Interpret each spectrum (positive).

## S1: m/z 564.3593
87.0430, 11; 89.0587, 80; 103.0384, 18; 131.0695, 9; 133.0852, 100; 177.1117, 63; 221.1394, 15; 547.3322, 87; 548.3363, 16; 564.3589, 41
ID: C24H50O13, [M+NH4]+: dodecaethylene glycol or an isomer (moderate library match). C(COCCOCCOCCOCCO)OCCOCCOCCOCCOCCOCCOCCO. Belongs to Organic oxygen compounds > Organooxygen compounds. tR 158 s.
Annotated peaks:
564.3589 C24H54NO13+ (precursor)
547.3322 C24H51O13+ (loss of NH3)
221.1394 C13H19NO2+•
177.1117 C8H17O4+
133.0852 C6H13O3+
131.0695 C6H11O3+
89.0587 C4H9O2+
87.0430 C4H7O2+

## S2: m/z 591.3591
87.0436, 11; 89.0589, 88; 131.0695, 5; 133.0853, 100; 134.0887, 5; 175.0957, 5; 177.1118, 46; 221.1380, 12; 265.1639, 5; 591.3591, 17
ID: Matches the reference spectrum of HO-PEG13-OH. Formula C26H54O14, ion [M+H]+, structure OCCOCCOCCOCCOCCOCCOCCOCCOCCOCCOCCOCCOCCO. tR 158 s.
Annotated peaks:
591.3591 C26H55O14+ (precursor)
265.1639 C12H25O6+ (piece *CCOCCOCCOCCOCCOCCO)
221.1380 C10H21O5+ (piece *CCOCCOCCOCCOCCO)
177.1118 C8H17O4+ (piece *CCOCCOCCOCCO)
175.0957 C8H15O4+
133.0853 C6H13O3+ (piece *CCOCCOCCO)
131.0695 C6H11O3+
89.0589 C4H9O2+ (piece *CCOCCO)
87.0436 C4H7O2+

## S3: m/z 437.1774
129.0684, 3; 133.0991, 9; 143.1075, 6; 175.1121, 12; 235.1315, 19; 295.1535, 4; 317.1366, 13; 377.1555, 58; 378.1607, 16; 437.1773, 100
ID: Ion C20H30NaO9+, likely [M+Na]+ of C20H30O9; structure open. Confidence 0.95. tR 191 s.
Possible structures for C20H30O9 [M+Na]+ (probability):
0.11 C=C(CCOC(C)=O)CC1CC(OC(C)=O)C(OC(C)=O)C(CCOC(C)=O)O1
0.09 CC(=O)OC(C)CC(CC(CC1CC2CC(CC(=O)O2)O1)OC(C)=O)OC(C)=O (in silico)
0.05 CC(=O)OC(C)CC(CC(CC1CC(OC(C)=O)C=CO1)OC(C)=O)OC(C)=O (in silico)
0.04 C=CC(CC(COC(C)=O)OC(C)=O)OC(C=C)CC(COC(C)=O)OC(C)=O
0.71 not listed
Annotated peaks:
437.1773 C20H30NaO9+ (precursor)
377.1555 C18H26NaO7+ (loss of C2H4O2)
317.1366 C18H21O5+
295.1535 C16H23O5+
235.1315 C14H19O3+
129.0684 C10H9+

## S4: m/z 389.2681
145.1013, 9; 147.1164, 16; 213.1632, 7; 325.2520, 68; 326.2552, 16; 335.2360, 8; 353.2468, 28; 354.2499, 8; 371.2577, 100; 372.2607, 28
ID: Ion formula C24H37O4+; adduct and structure open. Class: Steroids and steroid derivatives. Confidence 1.00. tR 235 s.
Annotated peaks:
371.2577 C24H35O3+ (loss of H2O)
353.2468 C24H33O2+ (loss of 2 H2O)
335.2360 C24H31O+ (loss of 3 H2O)
325.2520 C23H33O+ (loss of CH2O2 + H2O)
213.1632 C16H21+
147.1164 C11H15+

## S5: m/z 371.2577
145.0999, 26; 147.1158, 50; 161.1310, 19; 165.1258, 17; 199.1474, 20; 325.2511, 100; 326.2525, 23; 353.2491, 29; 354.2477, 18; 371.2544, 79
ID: Ion formula C24H35O3+; adduct and structure open. Class: Steroids and steroid derivatives. Confidence 1.00. tR 235 s.
Annotated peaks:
371.2544 C24H35O3+ (precursor)
325.2511 C23H33O+ (loss of CH2O2)
199.1474 C15H19+
165.1258 C11H17O+
161.1310 C12H17+
147.1158 C11H15+
145.0999 C11H13+

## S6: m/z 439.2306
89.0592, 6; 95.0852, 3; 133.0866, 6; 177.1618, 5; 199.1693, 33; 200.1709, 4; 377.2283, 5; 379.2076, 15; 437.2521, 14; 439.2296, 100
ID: Ion C21H36NaO8+, likely [M+Na]+ of C21H36O8; structure open. Class: Carboxylic acids and derivatives. Confidence 0.90. tR 268 s.
Possible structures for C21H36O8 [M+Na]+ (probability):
0.16 [(2S,3S,4R)-2,3,4-triacetyloxytridecyl] acetate, CCCCCCCCCC(OC(C)=O)C(OC(C)=O)C(COC(C)=O)OC(C)=O
0.09 [7-acetyloxy-4,4-bis(3-acetyloxypropyl)heptyl] acetate, CC(=O)OCCCC(CCCOC(C)=O)(CCCOC(C)=O)CCCOC(C)=O
0.75 not listed
Annotated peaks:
439.2296 C21H36NaO8+ (precursor)
379.2076 C19H32NaO6+ (loss of C2H4O2)
377.2283 C20H34NaO5+ (loss of CH2O3)
199.1693 C12H23O2+
177.1618 C13H21+
95.0852 C7H11+
89.0592 C4H9O2+

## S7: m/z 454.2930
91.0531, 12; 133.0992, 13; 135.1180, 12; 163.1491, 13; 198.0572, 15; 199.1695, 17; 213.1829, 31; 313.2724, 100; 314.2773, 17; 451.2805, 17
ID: Lipid: LPE 16:0 (C21H44NO7P, [M+H]+). tR 284 s.
Annotated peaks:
313.2724 C19H37O3+
213.1829 C13H25O2+
91.0531 C7H7+

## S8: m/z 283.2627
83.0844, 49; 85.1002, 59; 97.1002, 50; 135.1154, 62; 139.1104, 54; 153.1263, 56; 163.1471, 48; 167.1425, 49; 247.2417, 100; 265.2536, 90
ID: Ion formula C18H35O2+; adduct and structure open. Confidence 1.00. tR 320 s.
Annotated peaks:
247.2417 C18H31+ (loss of 2 H2O)
167.1425 C11H19O+
153.1263 C10H17O+
139.1104 C9H15O+
135.1154 C10H15+
97.1002 C7H13+
85.1002 C6H13+
83.0844 C6H11+

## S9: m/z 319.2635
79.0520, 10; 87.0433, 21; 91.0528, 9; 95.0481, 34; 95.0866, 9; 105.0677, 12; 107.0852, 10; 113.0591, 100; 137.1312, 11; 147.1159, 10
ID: Ion formula C21H35O2+; adduct and structure open. Confidence 1.00. tR 328 s.
Annotated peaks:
147.1159 C11H15+
137.1312 C10H17+
113.0591 C6H9O2+
107.0852 C8H11+
95.0481 C6H7O+
91.0528 C7H7+
87.0433 C4H7O2+

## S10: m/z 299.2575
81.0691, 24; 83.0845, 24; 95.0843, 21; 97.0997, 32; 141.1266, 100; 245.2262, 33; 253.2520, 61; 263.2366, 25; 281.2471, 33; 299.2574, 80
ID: Ion formula C18H35O3+; adduct and structure open. Class: Fatty Acyls. Confidence 1.00. tR 332 s.
Annotated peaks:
299.2574 C18H35O3+ (precursor)
281.2471 C18H33O2+ (loss of H2O)
263.2366 C18H31O+ (loss of 2 H2O)
253.2520 C17H33O+ (loss of CH2O2)
245.2262 C18H29+ (loss of 3 H2O)
141.1266 C9H17O+
97.0997 C7H13+
95.0843 C7H11+
83.0845 C6H11+
81.0691 C6H9+

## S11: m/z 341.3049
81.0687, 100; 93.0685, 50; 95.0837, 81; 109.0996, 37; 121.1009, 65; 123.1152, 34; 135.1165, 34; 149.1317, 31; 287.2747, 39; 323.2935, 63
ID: Ion C21H41O3+, likely [M+H]+ of C21H40O3; structure open. Confidence 0.97. tR 335 s.
Possible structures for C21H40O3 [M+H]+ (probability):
0.27 henicosa-12,15-diene-1,2,4-triol, CCCCCC=CCC=CCCCCCCCC(O)CC(O)CO
0.05 henicosa-12,15-diene-1,2,3-triol, CCCCCC=CCC=CCCCCCCCCC(O)C(O)CO
0.68 not listed
Annotated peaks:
323.2935 C21H39O2+ (loss of H2O)
149.1317 C11H17+
135.1165 C10H15+
123.1152 C9H15+
121.1009 C9H13+
109.0996 C8H13+
93.0685 C7H9+
81.0687 C6H9+

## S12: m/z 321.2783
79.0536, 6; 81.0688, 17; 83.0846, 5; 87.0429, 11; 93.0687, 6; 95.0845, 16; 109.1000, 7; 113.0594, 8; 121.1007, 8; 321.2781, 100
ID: Ion formula C21H37O2+; adduct and structure open. Confidence 1.00. tR 345 s.
Annotated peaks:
321.2781 C21H37O2+ (precursor)
121.1007 C9H13+
113.0594 C6H9O2+
109.1000 C8H13+
95.0845 C7H11+
93.0687 C7H9+
87.0429 C4H7O2+
83.0846 C6H11+
81.0688 C6H9+
79.0536 C6H7+

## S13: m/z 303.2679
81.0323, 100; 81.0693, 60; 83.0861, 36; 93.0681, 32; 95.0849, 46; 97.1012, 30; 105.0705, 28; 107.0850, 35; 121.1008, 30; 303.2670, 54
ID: Ion formula C21H35O+; adduct and structure open. Confidence 1.00. tR 379 s.
Possible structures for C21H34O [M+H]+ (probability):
0.11 2-[(8Z,11Z)-heptadeca-8,11-dienyl]furan, CCCCCC=CCC=CCCCCCCCc1ccco1
0.89 not listed
Annotated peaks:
303.2670 C21H35O+ (precursor)
121.1008 C9H13+
107.0850 C8H11+
97.1012 C7H13+
95.0849 C7H11+
81.0693 C6H9+
81.0323 C5H5O+

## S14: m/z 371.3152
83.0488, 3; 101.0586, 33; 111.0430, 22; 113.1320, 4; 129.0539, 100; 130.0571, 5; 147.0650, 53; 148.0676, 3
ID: Formula C22H42O4, ion [M+H]+. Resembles Di(2-ethylhexyl) adipate (CCCCC(CC)COC(=O)CCCCC(=O)OCC(CC)CCCC) but not peak for peak; possibly an isomer. Compound class: Lipids and lipid-like molecules > Fatty Acyls. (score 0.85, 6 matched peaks). tR 456 s.
Annotated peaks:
147.0650 C6H11O4+
129.0539 C6H9O3+
111.0430 C6H7O2+
101.0586 C5H9O2+

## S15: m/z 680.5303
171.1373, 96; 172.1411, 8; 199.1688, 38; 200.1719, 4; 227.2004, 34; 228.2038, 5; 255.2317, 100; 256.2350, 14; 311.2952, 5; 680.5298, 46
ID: Ion C36H74NO10+, likely [M+NH4]+ of C36H70O10; structure open. Confidence 0.98. tR 473 s.
Possible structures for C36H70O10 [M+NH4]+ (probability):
0.20 CCCCCCCCCCCCCC(=O)OCCOCCOCCOCCOCCOCCOCCOC(=O)CCCCCCC (in silico)
0.80 not listed
Annotated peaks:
680.5298 C36H74NO10+ (precursor)
255.2317 C16H31O2+
227.2004 C14H27O2+
199.1688 C12H23O2+
171.1373 C10H19O2+

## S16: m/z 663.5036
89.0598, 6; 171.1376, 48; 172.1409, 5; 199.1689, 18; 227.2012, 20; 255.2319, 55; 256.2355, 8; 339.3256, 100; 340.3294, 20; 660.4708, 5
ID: Ion formula C36H71O10+; adduct and structure open. Another ion of the same compound would help confirm this. Confidence 0.94. tR 475 s.
Annotated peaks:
339.3256 C22H43O2+
255.2319 C16H31O2+
199.1689 C12H23O2+
171.1376 C10H19O2+

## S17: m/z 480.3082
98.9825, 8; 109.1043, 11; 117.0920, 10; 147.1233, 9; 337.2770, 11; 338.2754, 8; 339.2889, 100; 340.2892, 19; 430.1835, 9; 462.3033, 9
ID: Fragments are those of a lysophosphatidylethanolamine. Mass fits LPE 18:1, C23H46NO7P, as [M+H]+. tR 699 s.
Annotated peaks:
339.2889 C21H39O3+

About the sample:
Organism or sample type: Homo sapiens
Acquired on: maXis
Method: maXis QTOF LC-MS
Project: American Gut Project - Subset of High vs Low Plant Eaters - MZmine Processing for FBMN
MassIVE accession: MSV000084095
